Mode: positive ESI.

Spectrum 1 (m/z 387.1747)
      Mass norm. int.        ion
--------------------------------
  112.0758          7 C6H10NO+
  154.0477          9 C5H9NNaO3+
  173.1288         11 C8H17N2O2+
  175.1192          8
  187.1080         65 C8H15N2O3+
  267.1320        100 C11H20N2NaO4+
  268.1355         10
  288.2035         11
  303.1339          6
  387.1745         12 C15H28N2NaO8+ precursor
Annotation: C15H28N2NaO8+; most likely C15H28N2O8 as [M+Na]+. No structure assigned. Class: Carboxylic acids and derivatives. Retention 1.2 min.

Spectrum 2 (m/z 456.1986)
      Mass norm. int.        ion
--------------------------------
  120.0809         30
  130.0501         25 C5H8NO3+
  147.0766        100 C5H11N2O3+
  162.0916         53 C10H12NO+
  273.1236         25 C15H17N2O3+
  294.1452         48 C14H20N3O4+
  319.1296         18 C16H19N2O5+
  336.1558         63 C16H22N3O5+
  372.1561         26 C19H22N3O5+
  373.1766         39
Annotation: C20H30N3O9+; most likely C20H29N3O9 as [M+H]+. No structure assigned. Retention 1.3 min.

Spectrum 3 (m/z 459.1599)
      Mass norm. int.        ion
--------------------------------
  165.0549         26  C9H9O3+
  182.0815         81 C9H12NO3+
  229.1550        100 C11H21N2O3+
  251.1029         39 C12H15N2O4+
  261.0873         29 C13H13N2O4+
  262.0713         47 C13H12NO5+
  279.0979         62 C13H15N2O5+
  297.1085         55 C13H17N2O6+
  339.1192         51 C15H19N2O7+
  375.1193         27 C18H19N2O7+
Annotation: C19H27N2O11+; most likely C19H26N2O11 as [M+H]+. No structure assigned. Class: Carboxylic acids and derivatives. Retention 0.8 min.

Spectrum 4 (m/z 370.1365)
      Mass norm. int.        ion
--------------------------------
  127.0868          6 C6H11N2O+
  155.0817         13 C7H11N2O2+
  178.0726         24 C7H8N5O+
  206.0676          8 C8H8N5O2+
  238.0939        100 C9H12N5O3+
  239.0968          6
  254.1503          5 C12H20N3O3+
Annotation: C14H20N5O7+; most likely C14H19N5O7 as [M+H]+. No structure assigned. Class: Purine nucleosides. Retention 1.6 min.

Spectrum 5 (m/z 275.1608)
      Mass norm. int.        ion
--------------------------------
  116.0708         33 C5H10NO2+
  120.0810         25
  128.1072        100 C7H14NO+
  132.1021         16 C6H14NO2+
  175.1192         14
  193.9302         25
  211.1444         17 C11H19N2O2+
  211.9408         11
  231.1133         26
  259.1081         31
Annotation: C12H23N2O5+; most likely C12H22N2O5 as [M+H]+. No structure assigned. Class: Carboxylic acids and derivatives. Retention 1.4 min.

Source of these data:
Source: Mycobacterium sp. OK889
Instrument: Q Exactive
Sample: strain: Mycobacterium sp. OK889; material: culture supernatant; medium: R2A; method: C18 reverse phase, positive mode, Q Exactive; extract: methanol-water (1:1)
Title: Populus trees 153 microbial isolates
Accession: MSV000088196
